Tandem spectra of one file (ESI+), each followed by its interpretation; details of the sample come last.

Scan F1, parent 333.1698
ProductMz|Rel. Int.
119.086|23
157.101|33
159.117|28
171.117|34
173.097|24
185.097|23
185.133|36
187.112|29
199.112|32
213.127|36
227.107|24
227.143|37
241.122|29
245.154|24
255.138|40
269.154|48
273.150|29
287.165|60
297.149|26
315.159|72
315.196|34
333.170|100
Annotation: Ion formula C19H25O5+; adduct and structure open. (p = 1.00). Retention time: 7.7 min.
Peaks:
  119.086 C9H11+
  157.101 C12H13+
  159.117 C12H15+
  171.117 C13H15+
  185.097 C13H13O+
  185.133 C14H17+
  187.112 C13H15O+
  199.112 C14H15O+
  213.127 C15H17O+
  227.107 C15H15O2+
  227.143 C16H19O+
  241.122 C16H17O2+ (C3H8O3 lost)
  245.154 C16H21O2+ (C3H4O3 lost)
  255.138 C17H19O2+ (C2H6O3 lost)
  269.154 C18H21O2+ (CH2O2 + H2O lost)
  273.150 C17H21O3+ (C2H4O2 lost)
  287.165 C18H23O3+ (CH2O2 lost)
  297.149 C19H21O3+ (2 H2O lost)
  315.159 C19H23O4+ (H2O lost)
  333.170 precursor

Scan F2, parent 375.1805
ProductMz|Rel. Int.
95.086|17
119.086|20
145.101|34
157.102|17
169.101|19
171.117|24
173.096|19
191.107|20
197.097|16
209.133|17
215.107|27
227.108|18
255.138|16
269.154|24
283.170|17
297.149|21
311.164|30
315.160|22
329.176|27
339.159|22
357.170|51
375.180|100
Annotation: Ion formula C21H27O6+; adduct and structure open. (p = 1.00). Retention time: 7.7 min.
Peaks:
  95.086 C7H11+
  119.086 C9H11+
  145.101 C11H13+
  157.102 C12H13+
  169.101 C13H13+
  171.117 C13H15+
  191.107 C12H15O2+
  197.097 C14H13O+
  209.133 C16H17+
  215.107 C14H15O2+
  227.108 C15H15O2+
  255.138 C17H19O2+
  269.154 C18H21O2+
  283.170 C19H23O2+ (C2H4O4 lost)
  297.149 C19H21O3+ (C2H6O3 lost)
  311.164 C20H23O3+ (CH2O2 + H2O lost)
  315.160 C19H23O4+ (C2H4O2 lost)
  329.176 C20H25O4+ (CH2O2 lost)
  339.159 C21H23O4+ (2 H2O lost)
  357.170 C21H25O5+ (H2O lost)
  375.180 precursor

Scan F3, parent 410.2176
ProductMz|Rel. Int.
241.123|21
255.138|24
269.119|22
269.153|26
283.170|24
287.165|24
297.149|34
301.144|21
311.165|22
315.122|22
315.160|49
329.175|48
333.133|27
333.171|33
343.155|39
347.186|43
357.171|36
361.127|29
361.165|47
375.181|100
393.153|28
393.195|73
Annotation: Ion C21H32NO7+, likely [M+NH4]+ of C21H28O7; structure open. (p = 0.96). Retention time: 7.7 min.
Peaks:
  283.170 C19H23O2+
  287.165 C18H23O3+
  297.149 C19H21O3+
  301.144 C18H21O4+
  311.165 C20H23O3+ (CH9NO4 lost)
  315.122 C18H19O5+ (C3H13NO2 lost)
  315.160 C19H23O4+ (C2H9NO3 lost)
  329.175 C20H25O4+ (CH7NO3 lost)
  333.133 C18H21O6+ (C3H11NO lost)
  333.171 C19H25O5+ (C2H7NO2 lost)
  343.155 C20H23O5+ (CH9NO2 lost)
  347.186 C20H27O5+ (CH5NO2 lost)
  357.171 C21H25O5+ (2 H2O + NH3 lost)
  361.165 C20H25O6+ (CH7NO lost)
  375.181 C21H27O6+ (H2O + NH3 lost)

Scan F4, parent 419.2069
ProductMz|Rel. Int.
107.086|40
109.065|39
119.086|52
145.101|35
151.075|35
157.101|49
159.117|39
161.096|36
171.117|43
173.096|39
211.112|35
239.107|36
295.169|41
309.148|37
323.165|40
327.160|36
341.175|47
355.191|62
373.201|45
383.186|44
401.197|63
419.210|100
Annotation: Ion formula C23H31O7+; adduct and structure open. (p = 0.99). Retention time: 7.7 min.
Peaks:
  107.086 C8H11+
  109.065 C7H9O+
  119.086 C9H11+
  145.101 C11H13+
  151.075 C9H11O2+
  157.101 C12H13+
  159.117 C12H15+
  161.096 C11H13O+
  171.117 C13H15+
  211.112 C15H15O+
  239.107 C16H15O2+
  295.169 C20H23O2+
  309.148 C20H21O3+
  323.165 C21H23O3+ (C2H8O4 lost)
  327.160 C20H23O4+ (C3H8O3 lost)
  341.175 C21H25O4+ (C2H6O3 lost)
  355.191 C22H27O4+ (CH2O2 + H2O lost)
  373.201 C22H29O5+ (CH2O2 lost)
  383.186 C23H27O5+ (2 H2O lost)
  401.197 C23H29O6+ (H2O lost)
  419.210 precursor

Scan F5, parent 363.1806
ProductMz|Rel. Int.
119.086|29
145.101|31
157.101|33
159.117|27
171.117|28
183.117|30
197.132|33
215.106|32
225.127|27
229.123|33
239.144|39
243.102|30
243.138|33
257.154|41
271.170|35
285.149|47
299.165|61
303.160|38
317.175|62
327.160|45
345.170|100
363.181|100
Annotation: Ion formula C20H27O6+; adduct and structure open. (p = 1.00). Retention time: 7.7 min.
Peaks:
  119.086 C9H11+
  145.101 C11H13+
  157.101 C12H13+
  159.117 C12H15+
  171.117 C13H15+
  183.117 C14H15+
  197.132 C15H17+
  215.106 C14H15O2+
  225.127 C16H17O+
  229.123 C15H17O2+
  239.144 C17H19O+
  243.102 C15H15O3+
  243.138 C16H19O2+
  257.154 C17H21O2+
  271.170 C18H23O2+ (C2H4O4 lost)
  285.149 C18H21O3+ (C2H6O3 lost)
  299.165 C19H23O3+ (CH2O2 + H2O lost)
  303.160 C18H23O4+ (C2H4O2 lost)
  317.175 C19H25O4+ (CH2O2 lost)
  327.160 C20H23O4+ (2 H2O lost)
  345.170 C20H25O5+ (H2O lost)
  363.181 precursor

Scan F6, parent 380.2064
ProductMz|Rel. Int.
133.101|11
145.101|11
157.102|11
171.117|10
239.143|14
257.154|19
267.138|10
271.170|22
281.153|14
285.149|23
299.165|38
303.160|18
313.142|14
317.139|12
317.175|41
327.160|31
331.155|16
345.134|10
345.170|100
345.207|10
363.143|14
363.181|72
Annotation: Ion C20H30NO6+, likely [M+NH4]+ of C20H26O6; structure open. (p = 0.97). Retention time: 7.7 min.
Peaks:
  133.101 C10H13+
  145.101 C11H13+
  157.102 C12H13+
  171.117 C13H15+
  239.143 C17H19O+
  257.154 C17H21O2+
  267.138 C18H19O2+
  271.170 C18H23O2+
  281.153 C19H21O2+ (CH9NO4 lost)
  285.149 C18H21O3+ (C2H9NO3 lost)
  299.165 C19H23O3+ (CH7NO3 lost)
  303.160 C18H23O4+ (C2H7NO2 lost)
  317.139 C18H21O5+ (C2H9NO lost)
  317.175 C19H25O4+ (CH5NO2 lost)
  327.160 C20H23O4+ (2 H2O + NH3 lost)
  331.155 C19H23O5+ (CH7NO lost)
  345.170 C20H25O5+ (H2O + NH3 lost)
  363.181 C20H27O6+ (NH3 lost)

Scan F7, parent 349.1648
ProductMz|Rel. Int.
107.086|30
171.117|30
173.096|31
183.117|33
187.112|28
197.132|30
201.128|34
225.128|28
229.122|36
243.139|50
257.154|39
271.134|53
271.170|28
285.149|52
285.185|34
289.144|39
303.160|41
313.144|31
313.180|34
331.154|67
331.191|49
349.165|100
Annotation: Ion formula C19H25O6+; adduct and structure open. (p = 1.00). Retention time: 7.7 min.
Peaks:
  107.086 C8H11+
  171.117 C13H15+
  183.117 C14H15+
  187.112 C13H15O+
  197.132 C15H17+
  201.128 C14H17O+
  225.128 C16H17O+
  229.122 C15H17O2+
  243.139 C16H19O2+
  257.154 C17H21O2+ (C2H4O4 lost)
  271.134 C17H19O3+ (C2H6O3 lost)
  271.170 C18H23O2+ (CH2O4 lost)
  285.149 C18H21O3+ (CH2O2 + H2O lost)
  289.144 C17H21O4+ (C2H4O2 lost)
  303.160 C18H23O4+ (CH2O2 lost)
  313.144 C19H21O4+ (2 H2O lost)
  331.154 C19H23O5+ (H2O lost)
  349.165 precursor

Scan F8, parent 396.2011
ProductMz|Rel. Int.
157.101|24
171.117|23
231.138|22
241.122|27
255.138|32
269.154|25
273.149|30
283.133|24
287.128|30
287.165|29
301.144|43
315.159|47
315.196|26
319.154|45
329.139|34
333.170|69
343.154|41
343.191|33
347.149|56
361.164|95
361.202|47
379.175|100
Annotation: Ion C20H30NO7+, likely [M+NH4]+ of C20H26O7; structure open. (p = 0.96). Retention time: 7.7 min.
Peaks:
  157.101 C12H13+
  171.117 C13H15+
  231.138 C15H19O2+
  255.138 C17H19O2+
  269.154 C18H21O2+
  273.149 C17H21O3+
  283.133 C18H19O3+
  287.128 C17H19O4+
  287.165 C18H23O3+
  301.144 C18H21O4+ (C2H9NO3 lost)
  315.159 C19H23O4+ (CH7NO3 lost)
  319.154 C18H23O5+ (C2H7NO2 lost)
  329.139 C19H21O5+ (CH9NO2 lost)
  333.170 C19H25O5+ (CH5NO2 lost)
  343.154 C20H23O5+ (2 H2O + NH3 lost)
  347.149 C19H23O6+ (CH7NO lost)
  361.164 C20H25O6+ (H2O + NH3 lost)
  379.175 C20H27O7+ (NH3 lost)

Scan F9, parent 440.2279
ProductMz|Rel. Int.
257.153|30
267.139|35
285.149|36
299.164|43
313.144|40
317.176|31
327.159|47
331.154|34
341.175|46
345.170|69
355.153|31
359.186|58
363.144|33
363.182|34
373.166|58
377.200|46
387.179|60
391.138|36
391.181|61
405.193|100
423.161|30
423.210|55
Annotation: Ion C22H34NO8+, likely [M+NH4]+ of C22H30O8; structure open. (p = 0.98). Retention time: 7.7 min.
Peaks:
  257.153 C17H21O2+
  299.164 C19H23O3+
  313.144 C19H21O4+
  317.176 C19H25O4+
  327.159 C20H23O4+
  331.154 C19H23O5+
  341.175 C21H25O4+ (CH9NO4 lost)
  345.170 C20H25O5+ (C2H9NO3 lost)
  359.186 C21H27O5+ (CH7NO3 lost)
  363.144 C19H23O7+ (C3H11NO lost)
  363.182 C20H27O6+ (C2H7NO2 lost)
  373.166 C21H25O6+ (CH9NO2 lost)
  405.193 C22H29O7+ (H2O + NH3 lost)

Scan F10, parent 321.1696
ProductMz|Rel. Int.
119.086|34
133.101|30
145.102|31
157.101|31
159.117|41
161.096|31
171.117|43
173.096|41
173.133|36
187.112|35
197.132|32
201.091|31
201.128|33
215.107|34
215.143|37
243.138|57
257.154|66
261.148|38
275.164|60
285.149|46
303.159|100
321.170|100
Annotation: Ion C18H25O5+, likely [M+H]+ of C18H24O5; structure open. (p = 0.87). Retention time: 7.7 min.
Peaks:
  119.086 C9H11+
  133.101 C10H13+
  145.102 C11H13+
  157.101 C12H13+
  159.117 C12H15+
  161.096 C11H13O+
  171.117 C13H15+
  173.133 C13H17+
  187.112 C13H15O+
  197.132 C15H17+
  201.091 C13H13O2+
  201.128 C14H17O+
  215.107 C14H15O2+
  215.143 C15H19O+
  243.138 C16H19O2+ (C2H6O3 lost)
  257.154 C17H21O2+ (CH2O2 + H2O lost)
  275.164 C17H23O3+ (CH2O2 lost)
  285.149 C18H21O3+ (2 H2O lost)
  303.159 C18H23O4+ (H2O lost)
  321.170 precursor

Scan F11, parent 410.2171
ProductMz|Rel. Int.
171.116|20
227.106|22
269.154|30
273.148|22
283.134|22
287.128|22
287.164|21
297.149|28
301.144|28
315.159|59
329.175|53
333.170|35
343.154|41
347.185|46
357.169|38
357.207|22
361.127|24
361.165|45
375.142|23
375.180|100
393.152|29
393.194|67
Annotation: Ion C21H32NO7+, likely [M+NH4]+ of C21H28O7; structure open. (p = 0.96). Retention time: 7.8 min.
Peaks:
  171.116 C13H15+
  269.154 C18H21O2+
  273.148 C17H21O3+
  283.134 C18H19O3+
  287.164 C18H23O3+
  297.149 C19H21O3+
  301.144 C18H21O4+
  315.159 C19H23O4+ (C2H9NO3 lost)
  329.175 C20H25O4+ (CH7NO3 lost)
  333.170 C19H25O5+ (C2H7NO2 lost)
  343.154 C20H23O5+ (CH9NO2 lost)
  347.185 C20H27O5+ (CH5NO2 lost)
  357.169 C21H25O5+ (2 H2O + NH3 lost)
  361.165 C20H25O6+ (CH7NO lost)
  375.180 C21H27O6+ (H2O + NH3 lost)

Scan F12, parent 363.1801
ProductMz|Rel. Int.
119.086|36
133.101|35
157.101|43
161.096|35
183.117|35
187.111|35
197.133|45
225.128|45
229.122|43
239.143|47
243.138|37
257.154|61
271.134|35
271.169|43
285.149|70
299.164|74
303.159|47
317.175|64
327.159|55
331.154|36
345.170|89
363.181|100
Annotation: Ion formula C20H27O6+; adduct and structure open. (p = 1.00). Retention time: 7.8 min.
Peaks:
  119.086 C9H11+
  133.101 C10H13+
  157.101 C12H13+
  161.096 C11H13O+
  183.117 C14H15+
  187.111 C13H15O+
  197.133 C15H17+
  225.128 C16H17O+
  229.122 C15H17O2+
  239.143 C17H19O+
  243.138 C16H19O2+
  257.154 C17H21O2+
  271.134 C17H19O3+ (C3H8O3 lost)
  271.169 C18H23O2+ (C2H4O4 lost)
  285.149 C18H21O3+ (C2H6O3 lost)
  299.164 C19H23O3+ (CH2O2 + H2O lost)
  303.159 C18H23O4+ (C2H4O2 lost)
  317.175 C19H25O4+ (CH2O2 lost)
  327.159 C20H23O4+ (2 H2O lost)
  331.154 C19H23O5+ (CH4O lost)
  345.170 C20H25O5+ (H2O lost)
  363.181 precursor

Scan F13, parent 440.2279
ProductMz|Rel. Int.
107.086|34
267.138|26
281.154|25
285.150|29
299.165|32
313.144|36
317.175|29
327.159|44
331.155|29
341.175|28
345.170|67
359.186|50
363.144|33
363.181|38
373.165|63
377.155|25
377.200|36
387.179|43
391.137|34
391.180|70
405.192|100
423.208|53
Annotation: Ion C22H34NO8+, likely [M+NH4]+ of C22H30O8; structure open. (p = 0.97). Retention time: 7.8 min.
Peaks:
  107.086 C8H11+
  281.154 C19H21O2+
  299.165 C19H23O3+
  313.144 C19H21O4+
  317.175 C19H25O4+
  327.159 C20H23O4+
  331.155 C19H23O5+
  341.175 C21H25O4+ (CH9NO4 lost)
  345.170 C20H25O5+ (C2H9NO3 lost)
  359.186 C21H27O5+ (CH7NO3 lost)
  363.144 C19H23O7+ (C3H11NO lost)
  363.181 C20H27O6+ (C2H7NO2 lost)
  373.165 C21H25O6+ (CH9NO2 lost)
  405.192 C22H29O7+ (H2O + NH3 lost)

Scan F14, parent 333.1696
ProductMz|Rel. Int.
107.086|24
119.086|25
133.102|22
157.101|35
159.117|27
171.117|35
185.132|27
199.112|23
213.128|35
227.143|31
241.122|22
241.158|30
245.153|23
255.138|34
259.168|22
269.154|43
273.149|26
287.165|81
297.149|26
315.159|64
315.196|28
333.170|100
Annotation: Ion formula C19H25O5+; adduct and structure open. (p = 1.00). Retention time: 7.8 min.
Peaks:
  107.086 C8H11+
  119.086 C9H11+
  133.102 C10H13+
  157.101 C12H13+
  159.117 C12H15+
  171.117 C13H15+
  185.132 C14H17+
  199.112 C14H15O+
  213.128 C15H17O+
  227.143 C16H19O+
  241.122 C16H17O2+ (C3H8O3 lost)
  241.158 C17H21O+ (C2H4O4 lost)
  245.153 C16H21O2+ (C3H4O3 lost)
  255.138 C17H19O2+ (C2H6O3 lost)
  269.154 C18H21O2+ (CH2O2 + H2O lost)
  273.149 C17H21O3+ (C2H4O2 lost)
  287.165 C18H23O3+ (CH2O2 lost)
  297.149 C19H21O3+ (2 H2O lost)
  315.159 C19H23O4+ (H2O lost)
  333.170 precursor

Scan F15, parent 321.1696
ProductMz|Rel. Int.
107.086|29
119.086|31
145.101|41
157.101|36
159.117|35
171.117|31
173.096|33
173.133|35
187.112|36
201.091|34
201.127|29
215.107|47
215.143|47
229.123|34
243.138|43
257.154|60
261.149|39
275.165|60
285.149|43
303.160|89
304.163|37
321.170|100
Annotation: Ion C18H25O5+, likely [M+H]+ of C18H24O5; structure open. (p = 0.86). Retention time: 7.8 min.
Peaks:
  107.086 C8H11+
  119.086 C9H11+
  145.101 C11H13+
  157.101 C12H13+
  159.117 C12H15+
  171.117 C13H15+
  173.133 C13H17+
  187.112 C13H15O+
  201.091 C13H13O2+
  201.127 C14H17O+
  215.107 C14H15O2+
  215.143 C15H19O+
  229.123 C15H17O2+ (C3H8O3 lost)
  243.138 C16H19O2+ (C2H6O3 lost)
  257.154 C17H21O2+ (CH2O2 + H2O lost)
  261.149 C16H21O3+ (C2H4O2 lost)
  275.165 C17H23O3+ (CH2O2 lost)
  285.149 C18H21O3+ (2 H2O lost)
  303.160 C18H23O4+ (H2O lost)
  321.170 precursor

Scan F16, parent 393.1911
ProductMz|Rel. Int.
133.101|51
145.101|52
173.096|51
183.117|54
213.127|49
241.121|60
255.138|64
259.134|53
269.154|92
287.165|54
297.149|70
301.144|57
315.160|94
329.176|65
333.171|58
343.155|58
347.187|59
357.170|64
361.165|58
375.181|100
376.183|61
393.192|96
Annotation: Ion formula C21H29O7+; adduct and structure open. (p = 1.00). Retention time: 7.8 min.
Peaks:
  133.101 C10H13+
  145.101 C11H13+
  183.117 C14H15+
  213.127 C15H17O+
  255.138 C17H19O2+
  259.134 C16H19O3+
  269.154 C18H21O2+
  287.165 C18H23O3+
  297.149 C19H21O3+ (C2H8O4 lost)
  301.144 C18H21O4+ (C3H8O3 lost)
  315.160 C19H23O4+ (C2H6O3 lost)
  329.176 C20H25O4+ (CH2O2 + H2O lost)
  333.171 C19H25O5+ (C2H4O2 lost)
  343.155 C20H23O5+ (CH6O2 lost)
  347.187 C20H27O5+ (CH2O2 lost)
  357.170 C21H25O5+ (2 H2O lost)
  361.165 C20H25O6+ (CH4O lost)
  375.181 C21H27O6+ (H2O lost)
  393.192 precursor

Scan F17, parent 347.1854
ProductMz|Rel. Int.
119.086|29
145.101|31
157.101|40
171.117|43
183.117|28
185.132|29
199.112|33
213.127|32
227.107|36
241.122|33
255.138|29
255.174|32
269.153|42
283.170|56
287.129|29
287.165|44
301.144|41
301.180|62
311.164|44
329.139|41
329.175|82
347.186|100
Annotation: Ion formula C20H27O5+; adduct and structure open. (p = 1.00). Retention time: 7.8 min.
Peaks:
  119.086 C9H11+
  145.101 C11H13+
  157.101 C12H13+
  171.117 C13H15+
  183.117 C14H15+
  185.132 C14H17+
  199.112 C14H15O+
  213.127 C15H17O+
  227.107 C15H15O2+
  241.122 C16H17O2+
  255.138 C17H19O2+ (C3H8O3 lost)
  255.174 C18H23O+ (C2H4O4 lost)
  283.170 C19H23O2+ (CH2O2 + H2O lost)
  287.129 C17H19O4+ (C3H8O lost)
  287.165 C18H23O3+ (C2H4O2 lost)
  301.144 C18H21O4+ (C2H6O lost)
  301.180 C19H25O3+ (CH2O2 lost)
  311.164 C20H23O3+ (2 H2O lost)
  329.175 C20H25O4+ (H2O lost)
  347.186 precursor

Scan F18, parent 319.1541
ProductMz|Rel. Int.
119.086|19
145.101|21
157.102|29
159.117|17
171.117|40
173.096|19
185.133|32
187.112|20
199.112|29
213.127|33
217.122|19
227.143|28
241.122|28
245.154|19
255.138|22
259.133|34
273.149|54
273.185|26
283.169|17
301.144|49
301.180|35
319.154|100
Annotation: Ion formula C18H23O5+; adduct and structure open. (p = 1.00). Retention time: 7.9 min.
Peaks:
  119.086 C9H11+
  145.101 C11H13+
  157.102 C12H13+
  159.117 C12H15+
  171.117 C13H15+
  185.133 C14H17+
  187.112 C13H15O+
  199.112 C14H15O+
  213.127 C15H17O+
  217.122 C14H17O2+
  227.143 C16H19O+ (C2H4O4 lost)
  241.122 C16H17O2+ (C2H6O3 lost)
  245.154 C16H21O2+ (C2H2O3 lost)
  255.138 C17H19O2+ (CH2O2 + H2O lost)
  259.133 C16H19O3+ (C2H4O2 lost)
  273.149 C17H21O3+ (CH2O2 lost)
  301.144 C18H21O4+ (H2O lost)
  319.154 precursor

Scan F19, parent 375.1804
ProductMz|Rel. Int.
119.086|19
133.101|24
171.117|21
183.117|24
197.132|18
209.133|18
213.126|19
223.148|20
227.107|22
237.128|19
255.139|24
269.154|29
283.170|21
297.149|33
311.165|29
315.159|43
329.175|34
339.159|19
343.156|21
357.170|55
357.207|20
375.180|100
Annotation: Ion formula C21H27O6+; adduct and structure open. (p = 1.00). Retention time: 7.9 min.
Peaks:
  119.086 C9H11+
  133.101 C10H13+
  171.117 C13H15+
  183.117 C14H15+
  197.132 C15H17+
  209.133 C16H17+
  223.148 C17H19+
  227.107 C15H15O2+
  237.128 C17H17O+
  255.139 C17H19O2+
  269.154 C18H21O2+
  283.170 C19H23O2+ (C2H4O4 lost)
  297.149 C19H21O3+ (C2H6O3 lost)
  311.165 C20H23O3+ (CH2O2 + H2O lost)
  315.159 C19H23O4+ (C2H4O2 lost)
  329.175 C20H25O4+ (CH2O2 lost)
  339.159 C21H23O4+ (2 H2O lost)
  343.156 C20H23O5+ (CH4O lost)
  357.170 C21H25O5+ (H2O lost)
  375.180 precursor

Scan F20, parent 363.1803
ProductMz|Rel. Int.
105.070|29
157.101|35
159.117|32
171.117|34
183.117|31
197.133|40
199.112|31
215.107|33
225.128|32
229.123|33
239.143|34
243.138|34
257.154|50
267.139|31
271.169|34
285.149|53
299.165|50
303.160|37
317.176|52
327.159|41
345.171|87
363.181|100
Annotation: Ion formula C20H27O6+; adduct and structure open. (p = 1.00). Retention time: 7.9 min.
Peaks:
  105.070 C8H9+
  157.101 C12H13+
  159.117 C12H15+
  171.117 C13H15+
  183.117 C14H15+
  197.133 C15H17+
  199.112 C14H15O+
  215.107 C14H15O2+
  225.128 C16H17O+
  229.123 C15H17O2+
  239.143 C17H19O+
  243.138 C16H19O2+
  257.154 C17H21O2+
  267.139 C18H19O2+ (C2H8O4 lost)
  285.149 C18H21O3+ (C2H6O3 lost)
  299.165 C19H23O3+ (CH2O2 + H2O lost)
  303.160 C18H23O4+ (C2H4O2 lost)
  317.176 C19H25O4+ (CH2O2 lost)
  327.159 C20H23O4+ (2 H2O lost)
  345.171 C20H25O5+ (H2O lost)
  363.181 precursor

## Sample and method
Source given for the study: environmental samples
Instrument: Q Exactive
Preparation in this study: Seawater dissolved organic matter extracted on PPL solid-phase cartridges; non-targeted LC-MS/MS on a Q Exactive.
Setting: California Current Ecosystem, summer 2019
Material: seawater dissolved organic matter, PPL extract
Extract: PPL solid-phase extraction
Title: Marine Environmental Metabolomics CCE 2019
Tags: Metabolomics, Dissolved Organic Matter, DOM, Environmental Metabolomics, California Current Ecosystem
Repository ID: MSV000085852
